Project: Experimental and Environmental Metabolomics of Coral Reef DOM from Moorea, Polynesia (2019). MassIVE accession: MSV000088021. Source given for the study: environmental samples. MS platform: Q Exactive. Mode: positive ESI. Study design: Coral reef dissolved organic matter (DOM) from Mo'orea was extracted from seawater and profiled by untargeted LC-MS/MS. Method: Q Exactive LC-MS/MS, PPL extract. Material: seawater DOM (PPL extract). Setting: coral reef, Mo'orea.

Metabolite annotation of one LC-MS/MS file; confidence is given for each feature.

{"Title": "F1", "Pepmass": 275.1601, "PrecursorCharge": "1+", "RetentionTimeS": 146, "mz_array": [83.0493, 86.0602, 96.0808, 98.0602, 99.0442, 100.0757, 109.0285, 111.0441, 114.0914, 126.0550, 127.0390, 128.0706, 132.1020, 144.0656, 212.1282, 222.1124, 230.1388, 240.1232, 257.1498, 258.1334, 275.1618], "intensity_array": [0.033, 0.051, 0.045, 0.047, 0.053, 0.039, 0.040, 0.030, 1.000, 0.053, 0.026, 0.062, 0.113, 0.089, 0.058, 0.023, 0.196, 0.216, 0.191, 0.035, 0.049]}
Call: Ion C12H23N2O5+, likely [M+H]+ of C12H22N2O5; structure open. Estimated probability 0.86.
Annotated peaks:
- m/z 275.1618 C12H23N2O5+ precursor
- m/z 257.1498 C12H21N2O4+ loss of H2O
- m/z 240.1232 C12H18NO4+ loss of H2O + NH3
- m/z 230.1388 C11H20NO4+ loss of CH3NO
- m/z 212.1282 C11H18NO3+ loss of CH5NO2
- m/z 144.0656 C6H10NO3+
- m/z 132.1020 C6H14NO2+
- m/z 126.0550 C6H8NO2+
- m/z 114.0914 C6H12NO+
- m/z 109.0285 C6H5O2+
- m/z 99.0442 C5H7O2+
- m/z 98.0602 C5H8NO+
- m/z 96.0808 C6H10N+
- m/z 86.0602 C4H8NO+

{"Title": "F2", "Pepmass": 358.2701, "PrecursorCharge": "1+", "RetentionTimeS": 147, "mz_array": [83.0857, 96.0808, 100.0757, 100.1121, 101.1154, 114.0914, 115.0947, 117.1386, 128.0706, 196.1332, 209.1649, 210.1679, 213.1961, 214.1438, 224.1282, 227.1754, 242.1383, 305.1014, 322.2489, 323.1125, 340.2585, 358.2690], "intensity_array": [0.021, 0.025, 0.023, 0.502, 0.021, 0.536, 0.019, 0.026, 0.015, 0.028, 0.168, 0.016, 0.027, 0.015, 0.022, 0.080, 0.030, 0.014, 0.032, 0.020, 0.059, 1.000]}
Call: Ion C18H36N3O4+, likely [M+H]+ of C18H35N3O4; structure open. Likely class: Fatty Acyls. Estimated probability 0.97.
Annotated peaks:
- m/z 358.2690 C18H36N3O4+ precursor
- m/z 322.2489 C18H32N3O2+ loss of 2 H2O
- m/z 242.1383 C12H20NO4+
- m/z 227.1754 C12H23N2O2+
- m/z 213.1961 C12H25N2O+
- m/z 209.1649 C12H21N2O+
- m/z 196.1332 C11H18NO2+
- m/z 117.1386 C6H17N2+
- m/z 114.0914 C6H12NO+
- m/z 100.1121 C6H14N+
- m/z 100.0757 C5H10NO+
- m/z 96.0808 C6H10N+
- m/z 83.0857 C6H11+
Ranked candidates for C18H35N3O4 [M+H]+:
- 6-[6-(6-aminohexanoylamino)hexanoylamino]hexanoic acid, NCCCCCC(=O)NCCCCCC(=O)NCCCCCC(=O)O: 0.06
- NCCCCCCNC(=O)CCCCC(=O)NCCCCCC(=O)O (in silico): 0.05
- something else: 0.89

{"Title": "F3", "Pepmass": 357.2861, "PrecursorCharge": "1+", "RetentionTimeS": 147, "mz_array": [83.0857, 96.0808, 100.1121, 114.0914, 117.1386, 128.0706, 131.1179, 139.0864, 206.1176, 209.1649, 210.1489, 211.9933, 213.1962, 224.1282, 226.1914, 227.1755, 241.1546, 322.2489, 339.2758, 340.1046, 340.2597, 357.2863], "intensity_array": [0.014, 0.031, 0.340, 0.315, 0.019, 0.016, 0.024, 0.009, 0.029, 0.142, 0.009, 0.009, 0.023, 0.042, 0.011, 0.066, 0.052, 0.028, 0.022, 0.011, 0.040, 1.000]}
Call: Ion C18H37N4O3+, likely [M+H]+ of C18H36N4O3; structure open. Estimated probability 0.97.
Annotated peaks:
- m/z 357.2863 C18H37N4O3+ precursor
- m/z 340.2597 C18H34N3O3+ loss of NH3
- m/z 339.2758 C18H35N4O2+ loss of H2O
- m/z 322.2489 C18H32N3O2+ loss of H2O + NH3
- m/z 241.1546 C12H21N2O3+
- m/z 227.1755 C12H23N2O2+
- m/z 213.1962 C12H25N2O+
- m/z 209.1649 C12H21N2O+
- m/z 131.1179 C6H15N2O+
- m/z 117.1386 C6H17N2+
- m/z 114.0914 C6H12NO+
- m/z 100.1121 C6H14N+
- m/z 96.0808 C6H10N+
- m/z 83.0857 C6H11+

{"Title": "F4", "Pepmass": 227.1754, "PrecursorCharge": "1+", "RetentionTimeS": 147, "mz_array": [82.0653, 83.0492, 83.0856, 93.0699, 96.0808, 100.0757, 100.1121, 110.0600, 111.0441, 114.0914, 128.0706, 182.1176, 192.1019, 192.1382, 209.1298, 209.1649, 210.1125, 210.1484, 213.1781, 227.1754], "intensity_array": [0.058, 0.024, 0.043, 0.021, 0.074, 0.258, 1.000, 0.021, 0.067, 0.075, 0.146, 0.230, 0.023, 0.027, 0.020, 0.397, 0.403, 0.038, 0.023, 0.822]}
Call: Composition C12H23N2O2+; not identified further. Estimated probability 0.99.
Annotated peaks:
- m/z 227.1754 C12H23N2O2+ precursor
- m/z 209.1649 C12H21N2O+ loss of H2O
- m/z 182.1176 C10H16NO2+ loss of C2H7N
- m/z 114.0914 C6H12NO+
- m/z 111.0441 C6H7O2+
- m/z 100.1121 C6H14N+
- m/z 100.0757 C5H10NO+
- m/z 96.0808 C6H10N+
- m/z 83.0856 C6H11+
- m/z 82.0653 C5H8N+
Ranked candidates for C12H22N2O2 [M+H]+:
- 1,8-diazacyclotetradecane-2,7-dione, O=C1CCCCC(=O)NCCCCCCN1: 0.18
- something else: 0.82

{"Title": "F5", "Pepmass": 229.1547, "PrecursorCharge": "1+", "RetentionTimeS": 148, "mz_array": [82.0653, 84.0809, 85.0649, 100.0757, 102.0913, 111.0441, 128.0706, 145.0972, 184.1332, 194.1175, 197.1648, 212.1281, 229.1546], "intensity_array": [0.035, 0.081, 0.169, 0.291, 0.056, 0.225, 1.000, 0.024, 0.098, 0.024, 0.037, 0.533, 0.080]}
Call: Composition C11H21N2O3+; not identified further. Estimated probability 1.00.
Annotated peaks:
- m/z 229.1546 C11H21N2O3+ precursor
- m/z 212.1281 C11H18NO3+ loss of NH3
- m/z 184.1332 C10H18NO2+ loss of CH3NO
- m/z 111.0441 C6H7O2+
- m/z 102.0913 C5H12NO+
- m/z 100.0757 C5H10NO+
- m/z 85.0649 C5H9O+
- m/z 84.0809 C5H10N+

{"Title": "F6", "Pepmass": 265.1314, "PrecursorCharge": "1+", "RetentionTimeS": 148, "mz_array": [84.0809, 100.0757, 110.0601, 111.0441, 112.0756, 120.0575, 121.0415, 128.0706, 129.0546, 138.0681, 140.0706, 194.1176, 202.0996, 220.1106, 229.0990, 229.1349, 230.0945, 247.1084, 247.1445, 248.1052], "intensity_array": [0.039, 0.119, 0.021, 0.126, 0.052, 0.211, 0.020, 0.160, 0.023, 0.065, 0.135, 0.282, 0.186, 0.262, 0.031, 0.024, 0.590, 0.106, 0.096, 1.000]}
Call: Composition C12H22KN2O2+; not identified further. This ion alone may not settle the call. Estimated probability 0.90.
Annotated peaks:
- m/z 248.1052 C12H19KNO2+ loss of NH3
- m/z 230.0945 C12H17KNO+ loss of H2O + NH3
- m/z 220.1106 C11H19KNO+ loss of CH3NO
- m/z 202.0996 C11H17KN+ loss of CH5NO2
- m/z 194.1176 C11H16NO2+ loss of CH6KN
- m/z 140.0706 C7H10NO2+
- m/z 138.0681 C6H13KN+
- m/z 120.0575 C8H8O+•
- m/z 112.0756 C6H10NO+
- m/z 111.0441 C6H7O2+
- m/z 100.0757 C5H10NO+

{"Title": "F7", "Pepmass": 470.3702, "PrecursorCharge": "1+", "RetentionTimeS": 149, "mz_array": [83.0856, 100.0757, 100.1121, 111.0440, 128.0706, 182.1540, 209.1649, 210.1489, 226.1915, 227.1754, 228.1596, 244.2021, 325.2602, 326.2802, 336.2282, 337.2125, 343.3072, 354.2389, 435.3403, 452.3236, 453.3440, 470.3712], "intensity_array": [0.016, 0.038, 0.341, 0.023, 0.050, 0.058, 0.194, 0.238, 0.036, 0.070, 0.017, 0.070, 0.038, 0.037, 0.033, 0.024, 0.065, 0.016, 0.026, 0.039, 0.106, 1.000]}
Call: Ion C24H48N5O4+, likely [M+H]+ of C24H47N5O4; structure open. Estimated probability 0.98.
Annotated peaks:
- m/z 470.3712 C24H48N5O4+ precursor
- m/z 453.3440 C24H45N4O4+ loss of NH3
- m/z 354.2389 C18H32N3O4+
- m/z 343.3072 C18H39N4O2+
- m/z 326.2802 C18H36N3O2+
- m/z 325.2602 C17H33N4O2+
- m/z 244.2021 C12H26N3O2+
- m/z 228.1596 C12H22NO3+
- m/z 227.1754 C12H23N2O2+
- m/z 226.1915 C12H24N3O+
- m/z 210.1489 C12H20NO2+
- m/z 209.1649 C12H21N2O+
- m/z 182.1540 C11H20NO+
- m/z 111.0440 C6H7O2+
- m/z 100.1121 C6H14N+
- m/z 100.0757 C5H10NO+
- m/z 83.0856 C6H11+

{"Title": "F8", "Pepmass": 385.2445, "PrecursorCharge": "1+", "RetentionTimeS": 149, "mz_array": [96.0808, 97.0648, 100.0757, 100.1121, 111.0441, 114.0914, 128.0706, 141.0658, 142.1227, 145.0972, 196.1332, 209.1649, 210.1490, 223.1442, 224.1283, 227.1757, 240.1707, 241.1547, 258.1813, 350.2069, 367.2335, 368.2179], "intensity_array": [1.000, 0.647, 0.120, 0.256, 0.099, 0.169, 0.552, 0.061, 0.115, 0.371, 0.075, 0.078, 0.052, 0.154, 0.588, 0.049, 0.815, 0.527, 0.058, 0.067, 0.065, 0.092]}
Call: Ion C18H33N4O5+, likely [M+H]+ of C18H32N4O5; structure open. Estimated probability 0.86.
Annotated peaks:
- m/z 368.2179 C18H30N3O5+ loss of NH3
- m/z 367.2335 C18H31N4O4+ loss of H2O
- m/z 350.2069 C18H28N3O4+ loss of H2O + NH3
- m/z 258.1813 C12H24N3O3+
- m/z 241.1547 C12H21N2O3+
- m/z 240.1707 C12H22N3O2+
- m/z 227.1757 C12H23N2O2+
- m/z 224.1283 C12H18NO3+
- m/z 223.1442 C12H19N2O2+
- m/z 210.1490 C12H20NO2+
- m/z 209.1649 C12H21N2O+
- m/z 196.1332 C11H18NO2+
- m/z 145.0972 C6H13N2O2+
- m/z 142.1227 C8H16NO+
- m/z 141.0658 C6H9N2O2+
- m/z 114.0914 C6H12NO+
- m/z 111.0441 C6H7O2+
- m/z 100.1121 C6H14N+
- m/z 100.0757 C5H10NO+
- m/z 97.0648 C6H9O+
- m/z 96.0808 C6H10N+

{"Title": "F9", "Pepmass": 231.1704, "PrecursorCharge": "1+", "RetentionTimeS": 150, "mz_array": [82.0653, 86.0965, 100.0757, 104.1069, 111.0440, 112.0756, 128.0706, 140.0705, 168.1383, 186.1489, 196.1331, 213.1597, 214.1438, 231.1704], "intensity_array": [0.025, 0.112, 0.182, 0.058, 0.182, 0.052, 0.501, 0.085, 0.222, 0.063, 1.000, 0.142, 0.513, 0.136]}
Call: Ion C11H23N2O3+, likely [M+H]+ of C11H22N2O3; structure open. Likely class: Fatty Acyls. Estimated probability 0.71.
Annotated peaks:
- m/z 231.1704 C11H23N2O3+ precursor
- m/z 214.1438 C11H20NO3+ loss of NH3
- m/z 213.1597 C11H21N2O2+ loss of H2O
- m/z 196.1331 C11H18NO2+ loss of H2O + NH3
- m/z 186.1489 C10H20NO2+ loss of CH3NO
- m/z 168.1383 C10H18NO+ loss of CH5NO2
- m/z 112.0756 C6H10NO+
- m/z 111.0440 C6H7O2+
- m/z 104.1069 C5H14NO+
- m/z 100.0757 C5H10NO+
- m/z 86.0965 C5H12N+
Ranked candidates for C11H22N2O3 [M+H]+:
- NC(=O)CCCCC(=O)NCCCCCO (in silico): 0.14
- something else: 0.86

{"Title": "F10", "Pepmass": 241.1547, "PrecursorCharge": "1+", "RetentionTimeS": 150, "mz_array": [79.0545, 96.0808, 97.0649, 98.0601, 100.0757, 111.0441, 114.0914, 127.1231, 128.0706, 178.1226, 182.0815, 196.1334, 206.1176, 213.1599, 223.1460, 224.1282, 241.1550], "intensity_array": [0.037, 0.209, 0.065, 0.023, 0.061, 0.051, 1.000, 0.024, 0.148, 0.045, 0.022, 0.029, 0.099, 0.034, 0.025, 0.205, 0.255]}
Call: Composition C12H21N2O3+; not identified further. Estimated probability 1.00.
Annotated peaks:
- m/z 241.1550 C12H21N2O3+ precursor
- m/z 224.1282 C12H18NO3+ loss of NH3
- m/z 206.1176 C12H16NO2+ loss of H2O + NH3
- m/z 178.1226 C11H16NO+ loss of CH5NO2
- m/z 114.0914 C6H12NO+
- m/z 111.0441 C6H7O2+
- m/z 100.0757 C5H10NO+
- m/z 97.0649 C6H9O+
- m/z 96.0808 C6H10N+

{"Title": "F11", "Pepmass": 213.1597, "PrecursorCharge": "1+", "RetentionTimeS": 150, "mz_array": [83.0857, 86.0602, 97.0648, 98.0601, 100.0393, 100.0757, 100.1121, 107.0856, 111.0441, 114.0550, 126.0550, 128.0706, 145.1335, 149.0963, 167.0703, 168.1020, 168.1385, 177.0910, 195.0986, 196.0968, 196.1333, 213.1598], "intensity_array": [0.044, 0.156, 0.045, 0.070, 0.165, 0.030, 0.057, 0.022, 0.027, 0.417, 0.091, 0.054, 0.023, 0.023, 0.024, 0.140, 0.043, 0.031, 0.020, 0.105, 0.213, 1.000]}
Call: Composition C11H21N2O2+; not identified further. Estimated probability 1.00.
Annotated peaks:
- m/z 213.1598 C11H21N2O2+ precursor
- m/z 196.1333 C11H18NO2+ loss of NH3
- m/z 168.1385 C10H18NO+ loss of CH3NO
- m/z 168.1020 C9H14NO2+ loss of C2H7N
- m/z 149.0963 C10H13O+ loss of CH8N2O
- m/z 145.1335 C7H17N2O+ loss of C4H4O
- m/z 126.0550 C6H8NO2+ loss of C5H13N
- m/z 114.0550 C5H8NO2+ loss of C6H13N
- m/z 111.0441 C6H7O2+
- m/z 107.0856 C8H11+
- m/z 100.1121 C6H14N+
- m/z 100.0757 C5H10NO+
- m/z 100.0393 C4H6NO2+
- m/z 98.0601 C5H8NO+
- m/z 97.0648 C6H9O+
- m/z 86.0602 C4H8NO+
- m/z 83.0857 C6H11+

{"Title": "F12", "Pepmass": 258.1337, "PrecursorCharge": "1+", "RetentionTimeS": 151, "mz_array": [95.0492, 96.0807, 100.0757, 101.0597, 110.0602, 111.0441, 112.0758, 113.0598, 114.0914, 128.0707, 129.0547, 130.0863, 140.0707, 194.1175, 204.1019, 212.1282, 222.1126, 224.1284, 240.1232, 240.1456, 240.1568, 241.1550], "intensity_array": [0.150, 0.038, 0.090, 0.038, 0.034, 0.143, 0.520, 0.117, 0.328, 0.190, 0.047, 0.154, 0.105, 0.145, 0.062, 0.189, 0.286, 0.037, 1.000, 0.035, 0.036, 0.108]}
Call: Composition C12H20NO5+; not identified further. Estimated probability 1.00.
Annotated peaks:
- m/z 240.1232 C12H18NO4+ loss of H2O
- m/z 222.1126 C12H16NO3+ loss of 2 H2O
- m/z 212.1282 C11H18NO3+ loss of CH2O2
- m/z 204.1019 C12H14NO2+ loss of 3 H2O
- m/z 194.1175 C11H16NO2+ loss of CH2O2 + H2O
- m/z 140.0707 C7H10NO2+
- m/z 130.0863 C6H12NO2+
- m/z 129.0547 C6H9O3+
- m/z 114.0914 C6H12NO+
- m/z 113.0598 C6H9O2+
- m/z 112.0758 C6H10NO+
- m/z 111.0441 C6H7O2+
- m/z 100.0757 C5H10NO+
- m/z 95.0492 C6H7O+

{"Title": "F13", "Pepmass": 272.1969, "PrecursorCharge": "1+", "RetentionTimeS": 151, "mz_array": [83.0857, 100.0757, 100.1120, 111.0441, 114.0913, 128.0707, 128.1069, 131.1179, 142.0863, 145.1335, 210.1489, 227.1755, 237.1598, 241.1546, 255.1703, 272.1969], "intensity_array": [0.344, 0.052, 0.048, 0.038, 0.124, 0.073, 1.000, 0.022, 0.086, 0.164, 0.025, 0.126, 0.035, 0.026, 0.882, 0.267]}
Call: Composition C13H26N3O3+; not identified further. Likely class: Carboxylic acids and derivatives. Estimated probability 0.96.
Annotated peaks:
- m/z 272.1969 C13H26N3O3+ precursor
- m/z 255.1703 C13H23N2O3+ loss of NH3
- m/z 227.1755 C12H23N2O2+ loss of CH3NO
- m/z 145.1335 C7H17N2O+
- m/z 142.0863 C7H12NO2+
- m/z 128.1069 C7H14NO+
- m/z 114.0913 C6H12NO+
- m/z 100.1120 C6H14N+
- m/z 100.0757 C5H10NO+
- m/z 83.0857 C6H11+

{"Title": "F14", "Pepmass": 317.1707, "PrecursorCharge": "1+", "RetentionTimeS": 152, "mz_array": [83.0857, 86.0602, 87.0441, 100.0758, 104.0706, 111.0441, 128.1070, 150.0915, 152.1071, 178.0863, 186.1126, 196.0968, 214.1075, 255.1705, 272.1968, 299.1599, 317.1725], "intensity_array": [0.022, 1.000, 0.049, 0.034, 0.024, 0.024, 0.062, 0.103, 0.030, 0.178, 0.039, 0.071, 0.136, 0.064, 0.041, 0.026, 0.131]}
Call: Ion C14H25N2O6+, likely [M+H]+ of C14H24N2O6; structure open. Likely class: Carboxylic acids and derivatives. Estimated probability 0.98.
Annotated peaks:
- m/z 317.1725 C14H25N2O6+ precursor
- m/z 255.1705 C13H23N2O3+ loss of CH2O3
- m/z 214.1075 C10H16NO4+
- m/z 196.0968 C10H14NO3+
- m/z 150.0915 C9H12NO+
- m/z 128.1070 C7H14NO+
- m/z 87.0441 C4H7O2+
- m/z 86.0602 C4H8NO+
Ranked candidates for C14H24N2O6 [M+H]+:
- 4-{5-[(3-carboxypropyl)carbamoyl]pentanamido}butanoic acid, O=C(O)CCCNC(=O)CCCCC(=O)NCCCC(=O)O: 0.53
- something else: 0.47

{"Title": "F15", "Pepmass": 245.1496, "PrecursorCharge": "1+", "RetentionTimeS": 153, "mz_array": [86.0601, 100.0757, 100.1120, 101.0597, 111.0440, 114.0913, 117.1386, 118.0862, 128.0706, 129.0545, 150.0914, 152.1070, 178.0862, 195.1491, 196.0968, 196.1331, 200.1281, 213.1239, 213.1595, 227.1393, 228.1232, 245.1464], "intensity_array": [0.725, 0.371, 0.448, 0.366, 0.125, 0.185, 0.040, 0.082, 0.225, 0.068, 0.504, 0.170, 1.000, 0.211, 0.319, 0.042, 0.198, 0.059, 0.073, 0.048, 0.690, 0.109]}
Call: Composition C11H21N2O4+; not identified further. Estimated probability 0.99.
Annotated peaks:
- m/z 228.1232 C11H18NO4+ loss of NH3
- m/z 227.1393 C11H19N2O3+ loss of H2O
- m/z 213.1239 C10H17N2O3+ loss of CH4O
- m/z 200.1281 C10H18NO3+ loss of CH3NO
- m/z 196.0968 C10H14NO3+ loss of CH7NO
- m/z 178.0862 C10H12NO2+ loss of CH9NO2
- m/z 152.1070 C9H14NO+ loss of C2H7NO3
- m/z 150.0914 C9H12NO+ loss of C2H9NO3
- m/z 129.0545 C6H9O3+
- m/z 118.0862 C5H12NO2+
- m/z 117.1386 C6H17N2+
- m/z 114.0913 C6H12NO+
- m/z 111.0440 C6H7O2+
- m/z 101.0597 C5H9O2+
- m/z 100.1120 C6H14N+
- m/z 100.0757 C5H10NO+
- m/z 86.0601 C4H8NO+

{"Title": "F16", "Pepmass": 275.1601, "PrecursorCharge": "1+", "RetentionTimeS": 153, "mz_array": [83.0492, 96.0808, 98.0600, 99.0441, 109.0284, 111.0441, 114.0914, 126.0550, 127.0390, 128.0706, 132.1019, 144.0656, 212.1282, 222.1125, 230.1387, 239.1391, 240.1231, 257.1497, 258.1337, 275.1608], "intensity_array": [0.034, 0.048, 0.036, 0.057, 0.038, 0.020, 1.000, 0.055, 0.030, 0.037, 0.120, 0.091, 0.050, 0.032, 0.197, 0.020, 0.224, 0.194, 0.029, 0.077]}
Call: Ion C12H23N2O5+, likely [M+H]+ of C12H22N2O5; structure open. Estimated probability 0.87.
Annotated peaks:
- m/z 275.1608 C12H23N2O5+ precursor
- m/z 257.1497 C12H21N2O4+ loss of H2O
- m/z 240.1231 C12H18NO4+ loss of H2O + NH3
- m/z 230.1387 C11H20NO4+ loss of CH3NO
- m/z 212.1282 C11H18NO3+ loss of CH5NO2
- m/z 144.0656 C6H10NO3+
- m/z 132.1019 C6H14NO2+
- m/z 126.0550 C6H8NO2+
- m/z 114.0914 C6H12NO+
- m/z 99.0441 C5H7O2+
- m/z 96.0808 C6H10N+

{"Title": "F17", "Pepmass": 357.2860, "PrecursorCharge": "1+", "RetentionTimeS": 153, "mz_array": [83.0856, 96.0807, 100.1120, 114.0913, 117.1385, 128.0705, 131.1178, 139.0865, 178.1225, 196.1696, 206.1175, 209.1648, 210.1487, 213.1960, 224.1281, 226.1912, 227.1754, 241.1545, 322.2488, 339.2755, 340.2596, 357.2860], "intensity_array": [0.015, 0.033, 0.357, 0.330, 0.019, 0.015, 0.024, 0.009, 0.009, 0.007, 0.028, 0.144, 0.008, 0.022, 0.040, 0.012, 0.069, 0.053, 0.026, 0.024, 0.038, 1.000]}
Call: Ion C18H37N4O3+, likely [M+H]+ of C18H36N4O3; structure open. Estimated probability 0.97.
Annotated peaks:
- m/z 357.2860 C18H37N4O3+ precursor
- m/z 340.2596 C18H34N3O3+ loss of NH3
- m/z 339.2755 C18H35N4O2+ loss of H2O
- m/z 322.2488 C18H32N3O2+ loss of H2O + NH3
- m/z 241.1545 C12H21N2O3+
- m/z 227.1754 C12H23N2O2+
- m/z 213.1960 C12H25N2O+
- m/z 209.1648 C12H21N2O+
- m/z 131.1178 C6H15N2O+
- m/z 117.1385 C6H17N2+
- m/z 114.0913 C6H12NO+
- m/z 100.1120 C6H14N+
- m/z 96.0807 C6H10N+
- m/z 83.0856 C6H11+

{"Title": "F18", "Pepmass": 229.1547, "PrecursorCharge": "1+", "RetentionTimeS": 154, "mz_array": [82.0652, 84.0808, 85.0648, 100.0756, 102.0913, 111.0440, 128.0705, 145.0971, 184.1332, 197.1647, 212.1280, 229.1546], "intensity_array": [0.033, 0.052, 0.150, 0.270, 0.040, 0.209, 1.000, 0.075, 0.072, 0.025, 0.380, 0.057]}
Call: Composition C11H21N2O3+; not identified further. Estimated probability 1.00.
Annotated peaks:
- m/z 229.1546 C11H21N2O3+ precursor
- m/z 212.1280 C11H18NO3+ loss of NH3
- m/z 184.1332 C10H18NO2+ loss of CH3NO
- m/z 145.0971 C6H13N2O2+ loss of C5H8O
- m/z 111.0440 C6H7O2+
- m/z 100.0756 C5H10NO+
- m/z 85.0648 C5H9O+
- m/z 84.0808 C5H10N+

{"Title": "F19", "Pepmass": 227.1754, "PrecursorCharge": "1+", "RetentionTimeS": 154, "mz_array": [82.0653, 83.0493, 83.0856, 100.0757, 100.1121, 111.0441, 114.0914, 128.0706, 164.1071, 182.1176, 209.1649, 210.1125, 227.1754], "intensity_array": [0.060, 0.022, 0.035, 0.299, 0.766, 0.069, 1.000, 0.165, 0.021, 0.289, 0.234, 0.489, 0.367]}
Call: Composition C12H23N2O2+; not identified further. Estimated probability 0.99.
Annotated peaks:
- m/z 227.1754 C12H23N2O2+ precursor
- m/z 209.1649 C12H21N2O+ loss of H2O
- m/z 182.1176 C10H16NO2+ loss of C2H7N
- m/z 114.0914 C6H12NO+
- m/z 111.0441 C6H7O2+
- m/z 100.1121 C6H14N+
- m/z 100.0757 C5H10NO+
- m/z 82.0653 C5H8N+

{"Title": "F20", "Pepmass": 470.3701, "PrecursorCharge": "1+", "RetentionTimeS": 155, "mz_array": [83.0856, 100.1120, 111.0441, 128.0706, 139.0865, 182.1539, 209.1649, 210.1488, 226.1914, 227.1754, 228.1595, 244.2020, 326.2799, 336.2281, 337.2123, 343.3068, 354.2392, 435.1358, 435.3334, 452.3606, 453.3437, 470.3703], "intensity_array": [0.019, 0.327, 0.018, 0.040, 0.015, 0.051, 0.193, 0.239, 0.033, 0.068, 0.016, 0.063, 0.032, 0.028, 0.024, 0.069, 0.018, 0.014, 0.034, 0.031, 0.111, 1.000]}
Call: Ion C24H48N5O4+, likely [M+H]+ of C24H47N5O4; structure open. Estimated probability 0.99.
Annotated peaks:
- m/z 470.3703 C24H48N5O4+ precursor
- m/z 453.3437 C24H45N4O4+ loss of NH3
- m/z 452.3606 C24H46N5O3+ loss of H2O
- m/z 435.3334 C24H43N4O3+ loss of H2O + NH3
- m/z 354.2392 C18H32N3O4+
- m/z 343.3068 C18H39N4O2+
- m/z 326.2799 C18H36N3O2+
- m/z 244.2020 C12H26N3O2+
- m/z 228.1595 C12H22NO3+
- m/z 227.1754 C12H23N2O2+
- m/z 226.1914 C12H24N3O+
- m/z 210.1488 C12H20NO2+
- m/z 209.1649 C12H21N2O+
- m/z 182.1539 C11H20NO+
- m/z 139.0865 C7H11N2O+
- m/z 111.0441 C6H7O2+
- m/z 100.1120 C6H14N+
- m/z 83.0856 C6H11+

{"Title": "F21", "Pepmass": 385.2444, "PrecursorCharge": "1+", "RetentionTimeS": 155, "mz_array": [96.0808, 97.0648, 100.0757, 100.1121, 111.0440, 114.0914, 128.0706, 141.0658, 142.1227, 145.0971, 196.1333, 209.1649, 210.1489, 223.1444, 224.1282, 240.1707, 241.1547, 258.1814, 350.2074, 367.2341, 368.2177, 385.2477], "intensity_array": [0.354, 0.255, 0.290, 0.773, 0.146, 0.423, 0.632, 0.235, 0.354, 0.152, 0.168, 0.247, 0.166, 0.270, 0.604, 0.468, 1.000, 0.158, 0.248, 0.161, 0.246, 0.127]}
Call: Ion C18H33N4O5+, likely [M+H]+ of C18H32N4O5; structure open. Estimated probability 0.74.
Annotated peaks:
- m/z 385.2477 C18H33N4O5+ precursor
- m/z 368.2177 C18H30N3O5+ loss of NH3
- m/z 367.2341 C18H31N4O4+ loss of H2O
- m/z 350.2074 C18H28N3O4+ loss of H2O + NH3
- m/z 258.1814 C12H24N3O3+
- m/z 241.1547 C12H21N2O3+
- m/z 240.1707 C12H22N3O2+
- m/z 224.1282 C12H18NO3+
- m/z 223.1444 C12H19N2O2+
- m/z 210.1489 C12H20NO2+
- m/z 209.1649 C12H21N2O+
- m/z 196.1333 C11H18NO2+
- m/z 145.0971 C6H13N2O2+
- m/z 142.1227 C8H16NO+
- m/z 141.0658 C6H9N2O2+
- m/z 114.0914 C6H12NO+
- m/z 111.0440 C6H7O2+
- m/z 100.1121 C6H14N+
- m/z 100.0757 C5H10NO+
- m/z 97.0648 C6H9O+
- m/z 96.0808 C6H10N+

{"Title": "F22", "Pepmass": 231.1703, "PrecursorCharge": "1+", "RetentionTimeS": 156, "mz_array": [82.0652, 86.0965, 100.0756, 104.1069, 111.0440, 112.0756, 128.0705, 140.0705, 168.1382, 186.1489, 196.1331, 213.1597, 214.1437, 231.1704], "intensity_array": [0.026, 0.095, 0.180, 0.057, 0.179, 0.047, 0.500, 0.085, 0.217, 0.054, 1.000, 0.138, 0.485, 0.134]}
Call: Ion C11H23N2O3+, likely [M+H]+ of C11H22N2O3; structure open. Likely class: Fatty Acyls. Estimated probability 0.71.
Annotated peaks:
- m/z 231.1704 C11H23N2O3+ precursor
- m/z 214.1437 C11H20NO3+ loss of NH3
- m/z 213.1597 C11H21N2O2+ loss of H2O
- m/z 196.1331 C11H18NO2+ loss of H2O + NH3
- m/z 186.1489 C10H20NO2+ loss of CH3NO
- m/z 168.1382 C10H18NO+ loss of CH5NO2
- m/z 112.0756 C6H10NO+
- m/z 111.0440 C6H7O2+
- m/z 104.1069 C5H14NO+
- m/z 100.0756 C5H10NO+
- m/z 86.0965 C5H12N+
Ranked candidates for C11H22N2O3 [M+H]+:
- NC(=O)CCCCC(=O)NCCCCCO (in silico): 0.14
- something else: 0.86

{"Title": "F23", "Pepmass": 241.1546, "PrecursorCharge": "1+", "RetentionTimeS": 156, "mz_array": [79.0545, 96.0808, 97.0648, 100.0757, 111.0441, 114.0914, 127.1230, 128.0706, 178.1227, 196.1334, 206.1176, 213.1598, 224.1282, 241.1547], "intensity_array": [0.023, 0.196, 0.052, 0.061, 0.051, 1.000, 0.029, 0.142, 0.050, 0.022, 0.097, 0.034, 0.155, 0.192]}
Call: Composition C12H21N2O3+; not identified further. Estimated probability 1.00. Co-elutes with F21, which gives this ion as a fragment: possibly formed in the source.
Annotated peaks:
- m/z 241.1547 C12H21N2O3+ precursor
- m/z 224.1282 C12H18NO3+ loss of NH3
- m/z 206.1176 C12H16NO2+ loss of H2O + NH3
- m/z 178.1227 C11H16NO+ loss of CH5NO2
- m/z 114.0914 C6H12NO+
- m/z 111.0441 C6H7O2+
- m/z 100.0757 C5H10NO+
- m/z 97.0648 C6H9O+
- m/z 96.0808 C6H10N+

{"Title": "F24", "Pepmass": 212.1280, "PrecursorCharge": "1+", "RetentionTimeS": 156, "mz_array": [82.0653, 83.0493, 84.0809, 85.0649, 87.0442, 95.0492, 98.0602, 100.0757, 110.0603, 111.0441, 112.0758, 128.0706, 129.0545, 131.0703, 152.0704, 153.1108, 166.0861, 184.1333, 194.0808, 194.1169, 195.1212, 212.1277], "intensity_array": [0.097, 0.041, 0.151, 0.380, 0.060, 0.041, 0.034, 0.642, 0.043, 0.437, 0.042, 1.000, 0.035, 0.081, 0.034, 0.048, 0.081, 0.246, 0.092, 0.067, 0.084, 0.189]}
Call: Composition C11H18NO3+; not identified further. Estimated probability 1.00. May be an in-source fragment of F18.
Annotated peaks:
- m/z 212.1277 C11H18NO3+ precursor
- m/z 194.1169 C11H16NO2+ loss of H2O
- m/z 184.1333 C10H18NO2+ loss of CO
- m/z 166.0861 C9H12NO2+ loss of C2H6O
- m/z 131.0703 C6H11O3+ loss of C5H7N
- m/z 112.0758 C6H10NO+
- m/z 111.0441 C6H7O2+
- m/z 110.0603 C6H8NO+
- m/z 100.0757 C5H10NO+
- m/z 95.0492 C6H7O+
- m/z 87.0442 C4H7O2+
- m/z 85.0649 C5H9O+
- m/z 84.0809 C5H10N+
- m/z 83.0493 C5H7O+
- m/z 82.0653 C5H8N+

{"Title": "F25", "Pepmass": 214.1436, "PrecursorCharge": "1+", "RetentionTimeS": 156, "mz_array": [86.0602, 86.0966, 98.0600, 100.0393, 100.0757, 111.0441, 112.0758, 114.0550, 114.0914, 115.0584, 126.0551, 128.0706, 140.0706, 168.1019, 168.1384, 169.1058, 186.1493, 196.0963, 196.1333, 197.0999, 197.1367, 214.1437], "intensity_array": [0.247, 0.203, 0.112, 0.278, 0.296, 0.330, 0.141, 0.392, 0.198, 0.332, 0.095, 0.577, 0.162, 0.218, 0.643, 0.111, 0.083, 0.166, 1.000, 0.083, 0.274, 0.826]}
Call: Composition C11H20NO3+; not identified further. Estimated probability 0.98.
Annotated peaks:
- m/z 214.1437 C11H20NO3+ precursor
- m/z 196.1333 C11H18NO2+ loss of H2O
- m/z 186.1493 C10H20NO2+ loss of CO
- m/z 168.1384 C10H18NO+ loss of CH2O2
- m/z 168.1019 C9H14NO2+ loss of C2H6O
- m/z 140.0706 C7H10NO2+ loss of C4H10O
- m/z 126.0551 C6H8NO2+ loss of C5H12O
- m/z 114.0914 C6H12NO+
- m/z 114.0550 C5H8NO2+
- m/z 112.0758 C6H10NO+
- m/z 111.0441 C6H7O2+
- m/z 100.0757 C5H10NO+
- m/z 100.0393 C4H6NO2+
- m/z 98.0600 C5H8NO+
- m/z 86.0966 C5H12N+
- m/z 86.0602 C4H8NO+
